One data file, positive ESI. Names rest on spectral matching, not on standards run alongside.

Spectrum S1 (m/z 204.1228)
strong (>30%): 85.0290 [C4H5O2+] 204.1230 [C9H18NO4+ (precursor)]
medium (5-30%): 60.0815 [C3H10N+] 145.0495 [C6H9O4+ (loss of C3H9N)]
weak (<5%): 144.1019
Composition C9H18NO4+; not identified further. Class: Carboxylic acids and derivatives. Elutes at 7.8 min. Collision energy 35.

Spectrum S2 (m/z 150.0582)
strong (>30%): 56.0502 [C3H6N+ (loss of C2H6O2S)] 104.0532 [C4H10NS+ (loss of CH2O2)] 133.0318 [C5H9O2S+ (loss of NH3)]
medium (5-30%): 61.0114 [C2H5S+ (loss of C3H7NO2)] 74.0607 [C3H8NO+ (loss of C2H4OS)] 87.0268 [C4H7S+ (loss of CH5NO2)] 102.0554 [C4H8NO2+ (loss of CH4S)] 135.1043 150.0584 [C5H12NO2S+ (precursor)]
weak (<5%): 74.0242 [C2H4NO2+ (loss of C3H8S)] 85.0289 88.0761 121.0886
Methionine, C5H11NO2S, [M+H]+, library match (level 2). SMILES C(N)(CCSC)C(=O)O Stereochemistry is not determined. (Carboxylic acids and derivatives). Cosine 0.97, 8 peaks. Elutes at 7.9 min. Collision energy 35.

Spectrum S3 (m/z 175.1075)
strong (>30%): 158.0811 [C7H12NO3+ (loss of NH3)]
medium (5-30%): 60.0815 [C3H10N+] 84.0450 [C4H6NO+ (loss of C3H9NO2)] 116.0344 [C4H6NO3+ (loss of C3H9N)] 129.1023 [C6H13N2O+ (loss of CH2O2)] 130.0499 [C5H8NO3+ (loss of C2H7N)] 175.1077 [C7H15N2O3+ (precursor)]
weak (<5%): 72.0450 130.0864
Likely formula C7H14N2O3 ([M+H]+, ion C7H15N2O3+). Class: Carboxylic acids and derivatives. Elutes at 8.6 min. Collision energy 35.
Chance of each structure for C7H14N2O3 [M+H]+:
4-amino-4-oxo-2-(propylamino)butanoic acid, CCCNC(CC(N)=O)C(=O)O: 7%
Theanine, CCNC(=O)CCC(N)C(=O)O: 7%
other: 86%

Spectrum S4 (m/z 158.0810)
strong (>30%): 95.0496 [C6H7O+ (loss of CH5NO2)] 141.0004 158.0811 [C7H12NO3+ (precursor)]
medium (5-30%): 58.0659 [C3H8N+] 72.0450 [C3H6NO+ (loss of C4H6O2)] 72.0815 [C4H10N+ (loss of C3H2O3)] 105.0450 130.0863 [C6H12NO2+ (loss of CO)]
weak (<5%): 53.0394 [C4H5+] 77.0392 [C6H5+ (loss of CH7NO3)] 85.0289 98.0968 102.0917 123.1170
Composition C7H12NO3+; not identified further. Elutes at 8.6 min. Collision energy 35.

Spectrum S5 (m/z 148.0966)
strong (>30%): 148.0967 [C6H14NO3+ (precursor)]
medium (5-30%): 58.0659 [C3H8N+ (loss of C3H6O3)] 59.0737 102.0917 [C5H12NO+ (loss of CH2O2)] 118.0864 [C5H12NO2+ (loss of CH2O)]
weak (<5%): 60.0814 [C3H10N+ (loss of C3H4O3)] 84.0814 [C5H10N+ (loss of CH2O2 + H2O)] 86.0969 [C5H12N+ (loss of CH2O3)] 102.0552 [C4H8NO2+ (loss of C2H6O)] 104.0709 [C4H10NO2+ (loss of C2H4O)] 130.0864 [C6H12NO2+ (loss of H2O)]
Composition C6H14NO3+; not identified further. Class: Carboxylic acids and derivatives. Elutes at 8.7 min. Collision energy 35.

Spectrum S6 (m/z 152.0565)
strong (>30%): 152.0566 [C5H6N5O+ (precursor)]
weak (<5%): 58.0659 59.0737 109.0510 [C4H5N4+ (loss of HNCO)] 110.0352 [C4H4N3O+ (loss of CH2N2)] 128.0454 135.0301 [C5H3N4O+ (loss of NH3)]
Composition C5H6N5O+; not identified further. Class: Imidazopyrimidines. Elutes at 8.8 min. Collision energy 35.

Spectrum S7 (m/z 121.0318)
strong (>30%): 121.0319 [C4H9O2S+ (precursor)]
medium (5-30%): 61.0114 [C2H5S+ (loss of C2H4O2)] 62.0192
weak (<5%): 63.0270 [C2H7S+ (loss of C2H2O2)] 75.0269 [C3H7S+ (loss of CH2O2)] 103.0215 [C4H7OS+ (loss of H2O)]
Likely formula C4H8O2S ([M+H]+, ion C4H9O2S+). Class: Carboxylic acids and derivatives. Elutes at 8.9 min. Collision energy 35.

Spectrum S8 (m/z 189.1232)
strong (>30%): 60.0815 [C3H10N+] 130.0499 [C5H8NO3+ (loss of C3H9N)]
medium (5-30%): 85.0289 [C4H5O2+] 102.0553 [C4H8NO2+ (loss of C4H9NO)] 189.1232 [C8H17N2O3+ (precursor)]
weak (<5%): 84.0450 106.8986 112.0396 143.1179 165.9354 172.0965 183.9458
Composition C8H17N2O3+; not identified further. Elutes at 9.1 min. Collision energy 35.
Chance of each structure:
DIBOA tetrahexose, C[N+](C)(C)C(CCC(N)=O)C(=O)[O-] as [M]+: 30%
C[N+](C)(C)CC(CC(N)=O)C(=O)O as [M]+ (in silico): 4%
other: 66%

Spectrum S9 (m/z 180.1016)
strong (>30%): 180.1017 [C10H14NO2+ (precursor)]
medium (5-30%): 121.0887 [C8H11N+•]
weak (<5%): 56.9656 97.9917 116.0021 134.0123 162.0914 [C10H12NO+ (loss of H2O)]
Composition C10H14NO2+; not identified further. Elutes at 9.1 min. Collision energy 35.
Chance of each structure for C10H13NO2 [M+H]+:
Sulcatin, Cc1cc[n+](C)cc1CCC(=O)[O-]: 13%
3-(2,6-dimethyl-4-pyridinyl)propanoic acid, Cc1cc(CCC(=O)O)cc(C)n1: 5%
other: 82%

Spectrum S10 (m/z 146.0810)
strong (>30%): 100.0761 [C5H10NO+ (loss of CH2O2)] 146.0811 [C6H12NO3+ (precursor)]
medium (5-30%): 60.0815 [C3H10N+ (loss of C3H2O3)] 82.0657 [C5H8N+ (loss of CH2O2 + H2O)] 87.0446 [C4H7O2+ (loss of C2H5NO)]
weak (<5%): 58.0658 62.9297 103.0206 104.0486 104.9011 121.9663 122.9696 123.9644 128.0707
Likely formula C6H11NO3 ([M+H]+, ion C6H12NO3+). Class: Carboxylic acids and derivatives. Elutes at 9.2 min. Collision energy 35.
Chance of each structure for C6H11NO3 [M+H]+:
CN1CC(O)CC1C(=O)O: 30%
O=C(O)C1CCC(O)CN1: 9%
other: 61%

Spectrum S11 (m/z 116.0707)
strong (>30%): 70.0658 [C4H8N+ (loss of CH2O2)] 116.0708 [C5H10NO2+ (precursor)]
weak (<5%): 72.0814
Composition C5H10NO2+; not identified further. Class: Carboxylic acids and derivatives. Elutes at 9.3 min. Collision energy 35.
Chance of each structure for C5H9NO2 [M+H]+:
Proline, O=C(O)C1CCCN1: 36%
other: 64%

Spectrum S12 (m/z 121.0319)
strong (>30%): 121.0319 [C4H9O2S+ (precursor)]
medium (5-30%): 61.0114 [C2H5S+ (loss of C2H4O2)] 62.0192
weak (<5%): 63.0271 [C2H7S+ (loss of C2H2O2)] 75.0270 [C3H7S+ (loss of CH2O2)] 93.0450 93.0702 103.0217 [C4H7OS+ (loss of H2O)]
Likely formula C4H8O2S ([M+H]+, ion C4H9O2S+). Class: Carboxylic acids and derivatives. Elutes at 9.3 min. Collision energy 35.

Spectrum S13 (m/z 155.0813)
strong (>30%): 155.0814 [C7H11N2O2+ (precursor)]
medium (5-30%): 109.0763 [C6H9N2+ (loss of CH2O2)] 110.0841
weak (<5%): 98.9845 111.0920 [C6H11N2+ (loss of CO2)] 137.0708 [C7H9N2O+ (loss of H2O)]
Composition C7H11N2O2+; not identified further. Elutes at 9.3 min. Collision energy 35.
Chance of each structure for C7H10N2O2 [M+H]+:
2-(3,5-dimethylimidazol-4-yl)acetic acid, Cc1ncn(C)c1CC(=O)O: 9%
2-(2,3-dimethylimidazol-4-yl)acetic acid, Cc1ncc(CC(=O)O)n1C: 3%
other: 88%

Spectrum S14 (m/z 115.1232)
strong (>30%): 70.0658 [C4H8N+ (loss of C2H7N)] 72.0815 [C4H10N+ (loss of C2H5N)]
medium (5-30%): 55.0550 [C4H7+ (loss of C2H8N2)] 98.0969 [C6H12N+ (loss of NH3)] 115.1232 [C6H15N2+ (precursor)]
weak (<5%): 56.0503 59.0612
Likely formula C6H14N2 ([M+H]+, ion C6H15N2+). Class: Organonitrogen compounds. Elutes at 9.6 min. Collision energy 35.

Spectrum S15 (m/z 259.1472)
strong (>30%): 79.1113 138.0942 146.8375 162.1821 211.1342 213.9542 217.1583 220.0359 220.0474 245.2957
No annotation. Elutes at 9.9 min. Collision energy 35.

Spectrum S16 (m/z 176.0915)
strong (>30%): 116.0708 [C5H10NO2+ (loss of C2H4O2)] 176.0917 [C7H14NO4+ (precursor)]
medium (5-30%): 88.0762 [C4H10NO+ (loss of C3H4O3)]
weak (<5%): 60.0814 [C3H10N+] 66.9606 66.9850 67.0274 76.0922 81.9738 114.0914 [C6H12NO+ (loss of CH2O3)] 130.0861 [C6H12NO2+ (loss of CH2O2)] 158.0812 [C7H12NO3+ (loss of H2O)] 163.8212
Likely formula C7H13NO4 ([M+H]+, ion C7H14NO4+). Class: Carboxylic acids and derivatives. Elutes at 10.0 min. Collision energy 35.

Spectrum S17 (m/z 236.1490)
strong (>30%): 236.1490 [C10H22NO5+ (precursor)]
medium (5-30%): 100.1125 [C6H14N+] 144.1019 [C7H14NO2+ (loss of C3H8O3)]
weak (<5%): 55.0186 [C3H3O+] 57.0342 [C3H5O+] 58.0659 [C3H8N+] 60.0815 [C3H10N+] 73.0291 [C3H5O2+] 75.0447 [C3H7O2+] 85.0290 [C4H5O2+] 87.0446 [C4H7O2+] 103.0392 [C4H7O3+] 129.0546 [C6H9O3+]
Composition C10H22NO5+; not identified further. Elutes at 10.3 min. Collision energy 35.
Chance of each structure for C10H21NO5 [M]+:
C[N+](C)(C)C(CCOCC(O)CO)C(=O)[O-]: 30%
other: 70%

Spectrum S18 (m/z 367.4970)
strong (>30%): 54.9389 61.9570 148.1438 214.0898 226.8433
Unknown. Elutes at 10.6 min. Collision energy 35.

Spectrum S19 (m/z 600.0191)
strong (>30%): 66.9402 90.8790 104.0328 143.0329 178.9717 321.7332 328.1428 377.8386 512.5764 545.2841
No annotation. Elutes at 10.8 min. Collision energy 35.

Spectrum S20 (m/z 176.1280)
strong (>30%): 176.1281 [C8H18NO3+ (precursor)]
medium (5-30%): 60.0815 [C3H10N+] 116.1072 [C6H14NO+ (loss of C2H4O2)] 117.0548 [C5H9O3+ (loss of C3H9N)] 130.0863 [C6H12NO2+ (loss of C2H6O)]
weak (<5%): 55.0550 [C4H7+] 57.0343 [C3H5O+] 75.0447 [C3H7O2+] 84.0814 [C5H10N+ (loss of C3H8O3)] 87.0445 [C4H7O2+ (loss of C4H11NO)] 89.0239 [C3H5O3+ (loss of C5H13N)] 99.0445 [C5H7O2+ (loss of C3H11NO)] 112.0760 [C6H10NO+ (loss of C2H8O2)] 158.0810
Composition C8H18NO3+; not identified further. Elutes at 10.8 min. Collision energy 35.
Chance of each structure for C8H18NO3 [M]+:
(4-carboxy-3-hydroxybutyl)-trimethylazanium, C[N+](C)(C)CCC(O)CC(=O)O: 30%
other: 70%

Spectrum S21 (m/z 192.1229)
strong (>30%): 60.0815 [C3H10N+] 192.1229 [C8H18NO4+ (precursor)]
medium (5-30%): 73.0291 [C3H5O2+] 132.1019 [C6H14NO2+ (loss of C2H4O2)]
weak (<5%): 55.0185 69.0342 [C4H5O+] 84.0449 115.0392 128.0706 130.0500 133.0497 146.0811 156.0655
Composition C8H18NO4+; not identified further. Elutes at 10.9 min. Collision energy 35.
Chance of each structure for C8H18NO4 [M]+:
C[N+](C)(C)CC1OC(O)C(O)C1O (in silico): 6%
C[N+](C)(C)CC(O)C(O)C(O)C=O (in silico): 5%
other: 89%

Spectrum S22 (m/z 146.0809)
strong (>30%): 82.0657 [C5H8N+ (loss of CH2O2 + H2O)] 87.0446 [C4H7O2+ (loss of C2H5NO)] 100.0761 [C5H10NO+ (loss of CH2O2)] 104.9081 146.0813 [C6H12NO3+ (precursor)]
medium (5-30%): 58.9539 113.1364 128.0706 [C6H10NO2+ (loss of H2O)] 132.8571
Likely formula C6H11NO3 ([M+H]+, ion C6H12NO3+). Class: Carboxylic acids and derivatives. Elutes at 11.0 min. Collision energy 35.
Chance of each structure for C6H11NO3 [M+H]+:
O=C(O)C1CCC(O)CN1: 10%
O=C(O)C1CC(O)CCN1: 7%
other: 83%

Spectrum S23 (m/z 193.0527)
strong (>30%): 73.0291 [C3H5O2+] 75.0269 [C3H7S+] 131.0339 [C5H7O4+ (loss of C2H6S)] 193.0529 [C7H13O4S+ (precursor)]
medium (5-30%): 56.0502 63.0270 [C2H7S+] 85.0289 [C4H5O2+] 103.0216 [C4H7OS+ (loss of C3H6O3)] 113.0236 [C5H5O3+ (loss of C2H8OS)] 121.0319 [C4H9O2S+ (loss of C3H4O2)] 165.1384 188.0376
weak (<5%): 60.0815 91.0394 [C3H7O3+]
Composition C7H13O4S+; not identified further. Elutes at 11.1 min. Collision energy 35.

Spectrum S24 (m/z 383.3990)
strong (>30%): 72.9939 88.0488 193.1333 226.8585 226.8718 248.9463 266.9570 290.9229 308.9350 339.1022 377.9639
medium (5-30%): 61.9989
No confident match or formula. Elutes at 11.2 min. Collision energy 35.

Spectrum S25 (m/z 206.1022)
strong (>30%): 206.1022 [C8H16NO5+ (precursor)]
medium (5-30%): 60.0815 [C3H10N+]
weak (<5%): 57.0342 [C3H5O+] 73.0289 [C3H5O2+] 88.0219 89.0237 [C3H5O3+] 101.0237 [C4H5O3+] 116.0531 119.0341 [C4H7O4+ (loss of C4H9NO)] 132.1019 [C6H14NO2+ (loss of C2H2O3)] 160.0961 188.0915 [C8H14NO4+ (loss of H2O)] 191.1430 197.9742
Composition C8H16NO5+; not identified further. Elutes at 11.3 min. Collision energy 35.

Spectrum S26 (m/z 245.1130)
strong (>30%): 245.1130 [C10H17N2O5+ (precursor)]
medium (5-30%): 186.0998 230.0895 [C9H14N2O5+•]
weak (<5%): 137.0710 [C7H9N2O+] 150.0785 151.0863 [C8H11N2O+ (loss of C2H6O4)] 155.0815 163.0865 170.0811 184.0840 197.0921 [C9H13N2O3+ (loss of CH4O2)] 199.1076 [C9H15N2O3+ (loss of CH2O2)] 209.0921 [C10H13N2O3+ (loss of 2 H2O)] 227.1030 [C10H15N2O4+ (loss of H2O)]
Composition C10H17N2O5+; not identified further. Class: Carboxylic acids and derivatives. Elutes at 11.4 min. Collision energy 35.

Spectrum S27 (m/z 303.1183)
strong (>30%): 303.1184 [C12H19N2O7+ (precursor)]
medium (5-30%): 200.1156 244.1056 [C10H16N2O5+•] 288.0951 [C11H16N2O7+•]
weak (<5%): 99.0682 122.0603 [C7H8NO+] 151.0867 [C8H11N2O+] 178.8128 185.0921 [C8H13N2O3+] 188.8021 197.8777 226.8708 242.0893 276.9456
Likely formula C12H18N2O7 ([M+H]+, ion C12H19N2O7+). Class: Carboxylic acids and derivatives. Elutes at 11.4 min. Collision energy 35.
Chance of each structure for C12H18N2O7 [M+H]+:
Mycosporine-2-glycine, COC1=C(NCC(=O)O)CC(O)(CO)CC1=NCC(=O)O: 35%
CNC1=C(OC)C(=NC(C(=O)O)C(=O)O)CC(O)(CO)C1 (in silico): 5%
CCN=C1CC(O)(C(=O)O)C(O)C(NCC(=O)O)=C1OC (in silico): 3%
other: 57%

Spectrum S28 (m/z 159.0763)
strong (>30%): 113.0712 [C5H9N2O+ (loss of CH2O2)] 159.0764 [C6H11N2O3+ (precursor)]
medium (5-30%): 83.0610 [C4H7N2+ (loss of C2H4O3)]
weak (<5%): 60.0451 [C2H6NO+ (loss of C4H5NO2)] 72.0451 [C3H6NO+ (loss of C3H5NO2)] 84.0449 [C4H6NO+ (loss of C2H5NO2)] 95.0608 [C5H7N2+ (loss of CH2O2 + H2O)] 96.0529 100.0397 [C4H6NO2+ (loss of C2H5NO)] 117.0660 [C4H9N2O2+ (loss of C2H2O)] 117.9599 135.9701 136.0006 142.0041
Neutral formula C6H10N2O3 ([M+H]+); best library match 5-hydroxyectoine, SMILES CC1=NC(C(=O)O)C(O)CN1. Class: Organic acids and derivatives > Carboxylic acids and derivatives. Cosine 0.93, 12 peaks. Elutes at 11.4 min. Collision energy 35.

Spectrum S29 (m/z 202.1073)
strong (>30%): 202.1074 [C9H16NO4+ (precursor)]
medium (5-30%): 60.0815 [C3H10N+] 97.0289 [C5H5O2+] 143.0339 [C6H7O4+ (loss of C3H9N)]
weak (<5%): 69.0342 [C4H5O+] 106.8783 125.0234 [C6H5O3+ (loss of C3H11NO)] 155.9701 156.0080 178.9975 197.0074
Composition C9H16NO4+; not identified further. Elutes at 11.4 min. Collision energy 35.
Chance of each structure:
[(2R,3R)-2,3-dicarboxycyclopropyl]methyl-trimethylazanium, C[N+](C)(C)CC1C(C(=O)[O-])C1C(=O)O as [M+H]+: 18%
C[N+](C)(C)CCC(=CC(=O)O)C(=O)O as [M]+ (in silico): 4%
other: 78%

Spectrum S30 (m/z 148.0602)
strong (>30%): 88.0398 [C3H6NO2+ (loss of C2H4O2)]
medium (5-30%): 148.0604 [C5H10NO4+ (precursor)]
weak (<5%): 131.0534
Likely formula C5H9NO4 ([M+H]+, ion C5H10NO4+). Elutes at 11.8 min. Collision energy 35.
Chance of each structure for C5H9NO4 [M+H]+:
3-Aminopentanedioic acid, NC(CC(=O)O)CC(=O)O: 10%
N-methyl-d-aspartic acid, CNC(CC(=O)O)C(=O)O: 6%
other: 84%

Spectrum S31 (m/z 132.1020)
strong (>30%): 69.0706 [C5H9+ (loss of CH5NO2)] 114.0916 [C6H12NO+ (loss of H2O)] 132.1019 [C6H14NO2+ (precursor)]
medium (5-30%): 79.0547 [C6H7+ (loss of 2 H2O + NH3)] 86.0606 90.0554 96.0812 [C6H10N+ (loss of 2 H2O)] 97.0651 [C6H9O+ (loss of H2O + NH3)] 115.0756 [C6H11O2+ (loss of NH3)]
weak (<5%): 72.0813 114.8641
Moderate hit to Aminocaproic acid, NCCCCCC(=O)O; C6H13NO2 as [M+H]+. The formula is firmer than the structure. (Lipids and lipid-like molecules / Fatty Acyls). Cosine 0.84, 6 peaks. Elutes at 11.9 min. Collision energy 35.

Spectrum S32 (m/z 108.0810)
strong (>30%): 108.0811 [C7H10N+ (precursor)]
weak (<5%): 50.0137 67.0548 [C5H7+ (loss of C2H3N)] 93.0579 [C6H7N+•] 104.0435
Composition C7H10N+; not identified further. Elutes at 12.3 min. Collision energy 35.

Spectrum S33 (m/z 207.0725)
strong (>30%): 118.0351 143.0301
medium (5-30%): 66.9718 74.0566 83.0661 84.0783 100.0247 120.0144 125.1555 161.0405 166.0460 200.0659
No annotation. Elutes at 12.3 min. Collision energy 35.

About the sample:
Mass spectrometer: Q Exactive
Preparation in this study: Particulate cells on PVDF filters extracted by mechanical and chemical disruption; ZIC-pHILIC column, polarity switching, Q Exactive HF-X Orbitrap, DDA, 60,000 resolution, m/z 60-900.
Material: marine particulate matter on filter
Time: 0 hours
Treatment: unamended control (no labelled homarine)
Latitude and longitude as deposited: 48.15 N, 123.01 W
Method: HILIC positive mode DDA
Setting: Puget Sound seawater, 8 m depth, summer
Title: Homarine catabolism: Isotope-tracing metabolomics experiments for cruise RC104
